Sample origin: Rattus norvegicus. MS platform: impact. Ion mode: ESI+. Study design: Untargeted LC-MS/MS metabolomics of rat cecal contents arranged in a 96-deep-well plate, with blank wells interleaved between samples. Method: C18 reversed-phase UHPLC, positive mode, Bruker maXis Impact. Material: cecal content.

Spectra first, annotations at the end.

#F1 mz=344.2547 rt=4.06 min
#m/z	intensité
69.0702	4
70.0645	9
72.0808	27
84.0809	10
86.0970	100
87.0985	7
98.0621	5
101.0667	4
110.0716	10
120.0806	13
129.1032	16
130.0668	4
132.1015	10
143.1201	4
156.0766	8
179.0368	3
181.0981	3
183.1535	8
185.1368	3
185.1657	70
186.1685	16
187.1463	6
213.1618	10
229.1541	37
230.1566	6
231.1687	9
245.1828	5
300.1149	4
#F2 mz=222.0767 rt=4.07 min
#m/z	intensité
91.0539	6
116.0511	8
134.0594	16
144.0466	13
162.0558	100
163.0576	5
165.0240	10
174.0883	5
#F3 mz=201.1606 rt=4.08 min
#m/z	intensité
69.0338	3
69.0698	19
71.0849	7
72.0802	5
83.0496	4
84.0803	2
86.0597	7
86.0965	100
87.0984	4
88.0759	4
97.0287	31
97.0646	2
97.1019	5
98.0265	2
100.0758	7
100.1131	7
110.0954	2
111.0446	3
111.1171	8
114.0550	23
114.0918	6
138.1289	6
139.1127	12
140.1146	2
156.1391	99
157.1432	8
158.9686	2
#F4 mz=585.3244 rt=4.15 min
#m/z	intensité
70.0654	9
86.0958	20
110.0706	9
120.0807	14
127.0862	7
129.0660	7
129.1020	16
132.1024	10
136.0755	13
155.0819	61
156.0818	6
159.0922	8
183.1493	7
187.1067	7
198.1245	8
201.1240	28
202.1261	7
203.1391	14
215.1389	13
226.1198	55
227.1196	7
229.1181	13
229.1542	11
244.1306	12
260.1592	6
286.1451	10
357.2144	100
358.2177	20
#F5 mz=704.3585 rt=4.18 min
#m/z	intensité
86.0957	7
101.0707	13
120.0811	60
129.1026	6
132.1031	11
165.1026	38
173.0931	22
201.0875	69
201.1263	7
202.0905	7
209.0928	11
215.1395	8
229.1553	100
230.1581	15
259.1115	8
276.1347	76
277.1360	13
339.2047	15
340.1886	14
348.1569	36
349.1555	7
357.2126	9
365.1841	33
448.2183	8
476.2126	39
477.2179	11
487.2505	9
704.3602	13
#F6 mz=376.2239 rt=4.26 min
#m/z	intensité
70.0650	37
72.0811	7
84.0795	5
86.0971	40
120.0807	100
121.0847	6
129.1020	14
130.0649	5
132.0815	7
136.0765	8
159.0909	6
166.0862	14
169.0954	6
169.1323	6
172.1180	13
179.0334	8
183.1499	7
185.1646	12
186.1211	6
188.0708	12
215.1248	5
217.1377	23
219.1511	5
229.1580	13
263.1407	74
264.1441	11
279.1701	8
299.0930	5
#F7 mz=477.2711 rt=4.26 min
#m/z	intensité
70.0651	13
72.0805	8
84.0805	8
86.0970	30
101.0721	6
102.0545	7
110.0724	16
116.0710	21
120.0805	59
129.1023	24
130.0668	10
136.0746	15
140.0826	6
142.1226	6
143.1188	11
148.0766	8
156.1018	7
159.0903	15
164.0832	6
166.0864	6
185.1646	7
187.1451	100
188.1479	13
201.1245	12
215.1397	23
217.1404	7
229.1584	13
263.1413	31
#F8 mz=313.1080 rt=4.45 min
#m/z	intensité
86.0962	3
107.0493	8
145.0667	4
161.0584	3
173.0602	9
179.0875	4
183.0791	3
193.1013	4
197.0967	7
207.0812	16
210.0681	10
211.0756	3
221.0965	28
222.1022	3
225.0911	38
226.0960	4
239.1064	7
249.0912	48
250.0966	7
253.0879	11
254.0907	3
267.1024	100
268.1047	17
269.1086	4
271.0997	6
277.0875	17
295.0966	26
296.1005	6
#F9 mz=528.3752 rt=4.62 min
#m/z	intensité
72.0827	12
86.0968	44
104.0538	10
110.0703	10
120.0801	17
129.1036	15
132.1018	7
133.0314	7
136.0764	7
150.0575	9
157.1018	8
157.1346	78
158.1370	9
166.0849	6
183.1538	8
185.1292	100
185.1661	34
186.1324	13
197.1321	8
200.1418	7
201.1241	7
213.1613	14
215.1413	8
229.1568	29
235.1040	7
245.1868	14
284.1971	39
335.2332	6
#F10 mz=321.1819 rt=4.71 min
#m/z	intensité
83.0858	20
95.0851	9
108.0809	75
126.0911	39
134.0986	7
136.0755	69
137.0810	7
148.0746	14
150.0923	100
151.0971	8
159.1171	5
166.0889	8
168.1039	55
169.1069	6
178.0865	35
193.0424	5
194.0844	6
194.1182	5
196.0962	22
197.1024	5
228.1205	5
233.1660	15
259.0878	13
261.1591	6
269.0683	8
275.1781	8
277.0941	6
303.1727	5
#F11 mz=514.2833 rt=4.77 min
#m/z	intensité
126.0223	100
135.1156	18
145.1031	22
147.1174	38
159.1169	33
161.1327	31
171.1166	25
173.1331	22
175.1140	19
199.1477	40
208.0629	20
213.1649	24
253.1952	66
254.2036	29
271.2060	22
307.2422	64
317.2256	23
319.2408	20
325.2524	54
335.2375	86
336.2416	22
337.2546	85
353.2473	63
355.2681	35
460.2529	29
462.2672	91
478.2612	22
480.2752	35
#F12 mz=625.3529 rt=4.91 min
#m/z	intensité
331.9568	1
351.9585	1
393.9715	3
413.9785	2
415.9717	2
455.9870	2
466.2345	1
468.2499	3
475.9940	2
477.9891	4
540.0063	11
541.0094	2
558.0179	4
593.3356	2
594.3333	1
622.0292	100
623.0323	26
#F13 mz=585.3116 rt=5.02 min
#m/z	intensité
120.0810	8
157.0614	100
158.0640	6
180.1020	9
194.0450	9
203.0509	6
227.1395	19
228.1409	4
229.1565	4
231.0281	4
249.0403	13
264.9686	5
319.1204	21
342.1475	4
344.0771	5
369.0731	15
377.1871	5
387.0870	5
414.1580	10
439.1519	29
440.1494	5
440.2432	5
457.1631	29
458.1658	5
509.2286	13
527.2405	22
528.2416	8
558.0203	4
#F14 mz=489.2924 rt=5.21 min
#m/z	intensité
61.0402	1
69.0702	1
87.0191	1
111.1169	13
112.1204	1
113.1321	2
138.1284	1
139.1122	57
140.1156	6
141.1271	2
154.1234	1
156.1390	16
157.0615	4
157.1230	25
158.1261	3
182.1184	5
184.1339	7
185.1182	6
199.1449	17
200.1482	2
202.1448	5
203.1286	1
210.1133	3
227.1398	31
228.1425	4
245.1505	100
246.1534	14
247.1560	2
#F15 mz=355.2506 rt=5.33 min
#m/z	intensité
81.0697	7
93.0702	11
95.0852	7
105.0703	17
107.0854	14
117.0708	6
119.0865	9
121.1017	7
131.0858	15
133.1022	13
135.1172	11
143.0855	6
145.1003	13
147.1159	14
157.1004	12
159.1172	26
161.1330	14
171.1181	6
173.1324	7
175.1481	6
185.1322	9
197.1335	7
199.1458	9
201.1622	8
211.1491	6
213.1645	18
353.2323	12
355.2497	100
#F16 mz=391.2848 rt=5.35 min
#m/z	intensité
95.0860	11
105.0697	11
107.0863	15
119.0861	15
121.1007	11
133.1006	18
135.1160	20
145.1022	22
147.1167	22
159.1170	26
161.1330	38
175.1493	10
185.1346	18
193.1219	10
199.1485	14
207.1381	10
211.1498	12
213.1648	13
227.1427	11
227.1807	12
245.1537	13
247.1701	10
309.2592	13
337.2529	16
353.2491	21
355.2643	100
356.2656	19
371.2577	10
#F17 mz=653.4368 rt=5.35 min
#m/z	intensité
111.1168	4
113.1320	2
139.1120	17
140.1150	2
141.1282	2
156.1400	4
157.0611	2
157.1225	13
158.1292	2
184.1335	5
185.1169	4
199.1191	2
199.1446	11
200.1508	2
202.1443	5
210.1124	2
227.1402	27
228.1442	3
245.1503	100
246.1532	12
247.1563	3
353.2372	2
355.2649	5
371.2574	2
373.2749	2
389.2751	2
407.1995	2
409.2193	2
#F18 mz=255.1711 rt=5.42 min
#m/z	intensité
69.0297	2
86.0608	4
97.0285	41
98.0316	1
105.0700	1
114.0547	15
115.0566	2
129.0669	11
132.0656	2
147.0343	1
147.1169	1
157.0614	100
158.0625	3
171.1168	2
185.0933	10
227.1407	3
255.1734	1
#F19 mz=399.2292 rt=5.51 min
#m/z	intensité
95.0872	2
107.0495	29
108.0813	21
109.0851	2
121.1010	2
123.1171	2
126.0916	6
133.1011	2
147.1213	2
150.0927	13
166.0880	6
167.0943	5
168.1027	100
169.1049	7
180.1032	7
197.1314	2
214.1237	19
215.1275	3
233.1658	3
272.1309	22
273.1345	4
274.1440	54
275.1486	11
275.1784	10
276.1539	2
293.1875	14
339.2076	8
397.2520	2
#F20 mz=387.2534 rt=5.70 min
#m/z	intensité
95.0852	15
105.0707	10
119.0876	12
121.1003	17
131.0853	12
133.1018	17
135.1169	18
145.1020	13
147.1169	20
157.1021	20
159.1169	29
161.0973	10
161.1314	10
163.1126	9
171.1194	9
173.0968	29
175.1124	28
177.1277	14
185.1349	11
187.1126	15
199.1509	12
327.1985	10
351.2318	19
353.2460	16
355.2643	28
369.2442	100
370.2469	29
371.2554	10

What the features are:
F1 (344.2547): C17H34N3O4+; most likely C17H33N3O4 as [M+H]+. No structure assigned.
Peaks: m/z 70.0645 C4H8N+; m/z 72.0808 C4H10N+; m/z 84.0809 C5H10N+; m/z 86.0970 C5H12N+; m/z 110.0716 C5H8N3+; m/z 120.0806 C8H10N+; m/z 129.1032 C6H13N2O+; m/z 132.1015 C6H14NO2+; m/z 156.0766 C6H10N3O2+ (C11H24O2 lost); m/z 185.1657 C10H21N2O+ (C7H13NO3 lost); m/z 229.1541 C11H21N2O3+ (C6H13NO lost)
F2 (222.0767): C11H12NO4+; most likely C11H11NO4 as [M+H]+. No structure assigned. Likely class: Indoles and derivatives.
Peaks: m/z 91.0539 C7H7+ (C4H5NO4 lost); m/z 134.0594 C8H8NO+ (C3H4O3 lost); m/z 162.0558 C9H8NO2+ (C2H4O2 lost)
Ranked candidates for C11H11NO4 [M+H]+: Methyl 5-hydroxyoxindole-3-acetate, COC(=O)CC1C(=O)Nc2ccc(O)cc21, p=11%; 3,5-dihydroxy-3-(2-oxopropyl)-1H-indol-2-one, CC(=O)CC1(O)C(=O)Nc2ccc(O)cc21, p=5%; other, p=84%
F3 (201.1606): Ion formula C10H21N2O2+; adduct and structure open.
Peaks: m/z 69.0698 C5H9+ (C5H12N2O2 lost); m/z 71.0849 C5H11+ (C5H10N2O2 lost); m/z 72.0802 C4H10N+ (C6H11NO2 lost); m/z 83.0496 C5H7O+ (C5H14N2O lost); m/z 86.0597 C4H8NO+ (C6H13NO lost); m/z 86.0965 C5H12N+ (C5H9NO2 lost); m/z 97.0287 C5H5O2+ (C5H16N2 lost); m/z 97.1019 C7H13+ (C3H8N2O2 lost); m/z 100.0758 C5H10NO+ (C5H11NO lost); m/z 100.1131 C6H14N+ (C4H7NO2 lost); m/z 111.1171 C8H15+ (C2H6N2O2 lost); m/z 114.0550 C5H8NO2+ (C5H13N lost); m/z 114.0918 C6H12NO+ (C4H9NO lost); m/z 138.1289 C9H16N+ (CH5NO2 lost); m/z 139.1127 C9H15O+ (CH6N2O lost); m/z 156.1391 C9H18NO+ (CH3NO lost)
F4 (585.3244): C26H45N6O9+; most likely C26H44N6O9 as [M+H]+. No structure assigned. Likely class: Polypeptides. Estimated probability 0.95.
Peaks: m/z 70.0654 C4H8N+; m/z 86.0958 C5H12N+; m/z 110.0706 C5H8N3+; m/z 120.0807 C8H10N+; m/z 127.0862 C6H11N2O+; m/z 129.0660 C5H9N2O2+; m/z 129.1020 C6H13N2O+; m/z 132.1024 C6H14NO2+; m/z 136.0755 C8H10NO+; m/z 155.0819 C7H11N2O2+; m/z 156.0818 C11H10N+; m/z 159.0922 C10H11N2+; m/z 183.1493 C10H19N2O+; m/z 198.1245 C9H16N3O2+; m/z 201.1240 C9H17N2O3+; m/z 203.1391 C9H19N2O3+; m/z 215.1389 C10H19N2O3+; m/z 226.1198 C10H16N3O3+; m/z 227.1196 C14H15N2O+; m/z 229.1181 C10H17N2O4+; m/z 229.1542 C11H21N2O3+; m/z 244.1306 C10H18N3O4+; m/z 286.1451 C17H20NO3+
F5 (704.3585): C33H50N7O10+; most likely C33H49N7O10 as [M+H]+. No structure assigned. Likely class: Polypeptides. Estimated probability 0.97.
Peaks: m/z 86.0957 C5H12N+; m/z 101.0707 C4H9N2O+; m/z 120.0811 C8H10N+; m/z 129.1026 C6H13N2O+; m/z 132.1031 C6H14NO2+; m/z 165.1026 C9H13N2O+; m/z 173.0931 C7H13N2O3+; m/z 209.0928 C10H13N2O3+; m/z 215.1395 C10H19N2O3+; m/z 229.1553 C11H21N2O3+; m/z 259.1115 C19H15O+; m/z 276.1347 C14H18N3O3+
F6 (376.2239): C20H30N3O4+; most likely C20H29N3O4 as [M+H]+. No structure assigned. Estimated probability 0.91.
Peaks: m/z 70.0650 C4H8N+; m/z 72.0811 C4H10N+; m/z 86.0971 C5H12N+; m/z 120.0807 C8H10N+; m/z 129.1020 C6H13N2O+; m/z 130.0649 C9H8N+; m/z 132.0815 C9H10N+; m/z 136.0765 C8H10NO+; m/z 166.0862 C9H12NO2+; m/z 179.0334 C9H7O4+ (C11H23N3 lost); m/z 183.1499 C10H19N2O+ (C10H11NO3 lost); m/z 185.1646 C10H21N2O+ (C10H9NO3 lost); m/z 188.0708 C11H10NO2+ (C9H20N2O2 lost); m/z 263.1407 C14H19N2O3+ (C6H11NO lost); m/z 279.1701 C15H23N2O3+ (C5H7NO lost)
F7 (477.2711): C24H37N4O6+; most likely C24H36N4O6 as [M+H]+. No structure assigned. Estimated probability 0.93.
Peaks: m/z 70.0651 C4H8N+; m/z 72.0805 C4H10N+; m/z 84.0805 C5H10N+; m/z 86.0970 C5H12N+; m/z 101.0721 C4H9N2O+; m/z 102.0545 C4H8NO2+; m/z 110.0724 C5H8N3+; m/z 116.0710 C5H10NO2+; m/z 120.0805 C8H10N+; m/z 129.1023 C6H13N2O+; m/z 136.0746 C6H8N4+•; m/z 140.0826 C6H10N3O+; m/z 142.1226 C8H16NO+; m/z 143.1188 C7H15N2O+; m/z 148.0766 C9H10NO+; m/z 156.1018 C8H14NO2+; m/z 166.0864 C9H12NO2+; m/z 185.1646 C10H21N2O+; m/z 187.1451 C9H19N2O2+; m/z 201.1245 C9H17N2O3+; m/z 215.1397 C10H19N2O3+; m/z 229.1584 C16H21O+
Ranked candidates for C24H36N4O6 [M+H]+: CC(C)CC(NC(=O)C(N)C(C)O)C(=O)NC(Cc1ccccc1)C(=O)N1CCCC1C(=O)O (in silico), p=10%; CCC(C)C(NC(=O)C(N)C(C)O)C(=O)NC(Cc1ccccc1)C(=O)N1CCCC1C(=O)O (in silico), p=8%; other, p=82%
F8 (313.1080): Ion formula C18H17O5+; adduct and structure open.
Peaks: m/z 107.0493 C7H7O+; m/z 173.0602 C11H9O2+ (C7H8O3 lost); m/z 197.0967 C14H13O+ (C4H4O4 lost); m/z 207.0812 C15H11O+ (C3H6O4 lost); m/z 221.0965 C16H13O+ (C2H4O4 lost); m/z 225.0911 C15H13O2+ (C3H4O3 lost); m/z 239.1064 C16H15O2+ (C2H2O3 lost); m/z 249.0912 C17H13O2+ (CH2O2 + H2O lost); m/z 253.0879 C16H13O3+ (C2H4O2 lost); m/z 267.1024 C17H15O3+ (CH2O2 lost); m/z 277.0875 C18H13O3+ (2 H2O lost); m/z 295.0966 C18H15O4+ (H2O lost)
F9 (528.3752): C26H50N5O6+; most likely C26H49N5O6 as [M+H]+. No structure assigned.
Peaks: m/z 86.0968 C5H12N+; m/z 120.0801 C8H10N+; m/z 132.1018 C6H14NO2+; m/z 136.0764 C8H10NO+; m/z 157.1018 C12H13+; m/z 157.1346 C8H17N2O+; m/z 185.1292 C9H17N2O2+; m/z 185.1661 C10H21N2O+; m/z 197.1321 C15H17+; m/z 201.1241 C9H17N2O3+; m/z 213.1613 C11H21N2O2+; m/z 229.1568 C14H19N3+•; m/z 235.1040 C7H15N4O5+; m/z 245.1868 C12H25N2O3+; m/z 284.1971 C14H26N3O3+; m/z 335.2332 C19H31N2O3+ (C7H19N3O3 lost)
F10 (321.1819): C17H25N2O4+; most likely C17H24N2O4 as [M+H]+. No structure assigned.
Peaks: m/z 83.0858 C6H11+; m/z 95.0851 C7H11+; m/z 108.0809 C7H10N+; m/z 126.0911 C7H12NO+ (C10H13NO3 lost); m/z 136.0755 C8H10NO+ (C9H15NO3 lost); m/z 150.0923 C9H12NO+ (C8H13NO3 lost); m/z 159.1171 C12H15+ (C5H10N2O4 lost); m/z 178.0865 C10H12NO2+ (C7H13NO2 lost); m/z 194.1182 C11H16NO2+ (C6H9NO2 lost); m/z 196.0962 C10H14NO3+ (C7H11NO lost); m/z 233.1660 C14H21N2O+ (C3H4O3 lost); m/z 261.1591 C15H21N2O2+ (C2H4O2 lost); m/z 303.1727 C17H23N2O3+ (H2O lost)
F11 (514.2833): Ion formula probably C26H44NO7S+. Likely class: Steroids and steroid derivatives. Estimated probability 0.88.
Peaks: m/z 126.0223 C2H8NO3S+; m/z 147.1174 C11H15+; m/z 159.1169 C12H15+; m/z 161.1327 C12H17+; m/z 171.1166 C13H15+; m/z 173.1331 C13H17+; m/z 199.1477 C15H19+; m/z 213.1649 C16H21+; m/z 253.1952 C19H25+; m/z 254.2036 C19H26+•; m/z 271.2060 C19H27O+; m/z 307.2422 C23H31+; m/z 317.2256 C24H29+ (C2H15NO7S lost); m/z 319.2408 C24H31+ (C2H13NO7S lost); m/z 325.2524 C23H33O+ (C3H11NO6S lost); m/z 335.2375 C24H31O+ (C2H13NO6S lost); m/z 353.2473 C24H33O2+ (C2H11NO5S lost); m/z 355.2681 C21H39O2S+ (C5H5NO5 lost); m/z 460.2529 C26H38NO4S+ (3 H2O lost); m/z 478.2612 C26H40NO5S+ (2 H2O lost)
F12 (625.3529): Unknown.
F13 (585.3116): No confident match or formula.
F14 (489.2924): Ion formula C22H41N4O8+; adduct and structure open. Likely class: Carboxylic acids and derivatives. Estimated probability 0.92.
Peaks: m/z 111.1169 C8H15+; m/z 139.1122 C9H15O+; m/z 156.1390 C9H18NO+; m/z 157.1230 C9H17O2+; m/z 182.1184 C10H16NO2+; m/z 184.1339 C10H18NO2+; m/z 185.1182 C10H17O3+; m/z 199.1449 C10H19N2O2+; m/z 202.1448 C10H20NO3+; m/z 227.1398 C11H19N2O3+; m/z 245.1505 C11H21N2O4+
F15 (355.2506): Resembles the [M+H]+ spectrum of cholic acid (CC(CCC(=O)O)C1CCC2C3C(O)CC4CC(O)CCC4(C)C3CC(O)C12C, m/z 409.2949); the precursor differs by -C4H6. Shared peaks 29, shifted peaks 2. Likely C20H34O5, observed as [M+H]+. The link is tentative.
Peaks: m/z 81.0697 C6H9+; m/z 93.0702 C7H9+; m/z 95.0852 C7H11+; m/z 105.0703 C8H9+; m/z 107.0854 C8H11+; m/z 117.0708 C9H9+; m/z 119.0865 C9H11+; m/z 121.1017 C9H13+; m/z 131.0858 C10H11+; m/z 133.1022 C10H13+; m/z 135.1172 C10H15+; m/z 143.0855 C11H11+; m/z 159.1172 C12H15+ (C8H20O5 lost); m/z 161.1330 C12H17+ (C8H18O5 lost); m/z 171.1181 C13H15+ (C7H20O5 lost); m/z 173.1324 C13H17+ (C7H18O5 lost); m/z 185.1322 C14H17+ (C6H18O5 lost); m/z 355.2497 precursor
F16 (391.2848): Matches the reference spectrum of cholic acid. Formula C24H40O5, ion [M+H-H2O]+, structure CC(CCC(=O)O)C1CCC2C3C(O)CC4CC(O)CCC4(C)C3CC(O)C12C. The spectrum does not separate it from 6a,12a-Dihydroxylithocholic acid (CC(CCC(=O)O)C1CCC2C3CC(O)C4CC(O)CCC4(C)C3CC(O)C12C). Belongs to Lipids and lipid-like molecules / Steroids and steroid derivatives.
Peaks: m/z 95.0860 C7H11+; m/z 105.0697 C8H9+; m/z 107.0863 C8H11+; m/z 119.0861 C9H11+; m/z 121.1007 C9H13+; m/z 133.1006 C10H13+; m/z 145.1022 C11H13+; m/z 147.1167 C11H15+; m/z 159.1170 C12H15+; m/z 161.1330 C12H17+; m/z 175.1493 C13H19+; m/z 193.1219 C12H17O2+ (C12H22O2 lost); m/z 199.1485 C15H19+ (C9H20O4 lost); m/z 207.1381 C13H19O2+ (C11H20O2 lost); m/z 211.1498 C16H19+ (C8H20O4 lost); m/z 213.1648 C16H21+ (C8H18O4 lost); m/z 227.1807 C17H23+ (C7H16O4 lost); m/z 245.1537 C16H21O2+ (C8H18O2 lost); m/z 247.1701 C16H23O2+ (C8H16O2 lost); m/z 309.2592 C23H33+ (CH6O4 lost); m/z 337.2529 C24H33O+ (3 H2O lost); m/z 355.2643 C24H35O2+ (2 H2O lost)
F17 (653.4368): No annotation.
F18 (255.1711): C13H23N2O3+; most likely C13H22N2O3 as [M+H]+. No structure assigned. Likely class: Diazines.
Peaks: m/z 86.0608 C4H8NO+ (C9H15NO2 lost); m/z 97.0285 C5H5O2+ (C8H18N2O lost); m/z 114.0547 C5H8NO2+ (C8H15NO lost); m/z 129.0669 C5H9N2O2+ (C8H14O lost); m/z 157.0614 C6H9N2O3+ (C7H14 lost); m/z 185.0933 C8H13N2O3+ (C5H10 lost); m/z 255.1734 precursor
F19 (399.2292): C23H31N2O4+; most likely C23H30N2O4 as [M+H]+. No structure assigned.
Peaks: m/z 107.0495 C7H7O+; m/z 108.0813 C7H10N+; m/z 126.0916 C7H12NO+; m/z 168.1027 C9H14NO2+; m/z 180.1032 C10H14NO2+; m/z 214.1237 C14H16NO+ (C9H15NO3 lost); m/z 274.1440 C16H20NO3+ (C7H11NO lost); m/z 275.1784 C21H23+ (C2H8N2O4 lost); m/z 293.1875 C16H25N2O3+ (C7H6O lost); m/z 339.2076 C21H27N2O2+ (C2H4O2 lost)
F20 (387.2534): Level 3: related to the [M+H-2H2O]+ ion of Muricholic acid, CC(CCC(=O)O)C1CCC2C3C(O)C(O)C4CC(O)CCC4(C)C3CCC12C, with +O -H2 (+13.9793 Da). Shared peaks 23, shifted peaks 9. That gives C24H35O4+. Treat the relationship as a lead only.
Peaks: m/z 95.0852 C7H11+; m/z 105.0707 C8H9+; m/z 131.0853 C10H11+; m/z 133.1018 C10H13+; m/z 135.1169 C10H15+; m/z 145.1020 C11H13+; m/z 147.1169 C11H15+; m/z 157.1021 C12H13+; m/z 159.1169 C12H15+; m/z 161.0973 C11H13O+; m/z 163.1126 C11H15O+; m/z 173.0968 C12H13O+; m/z 175.1124 C12H15O+; m/z 177.1277 C12H17O+; m/z 187.1126 C13H15O+; m/z 351.2318 C24H31O2+ (2 H2O lost); m/z 369.2442 C24H33O3+ (H2O lost)
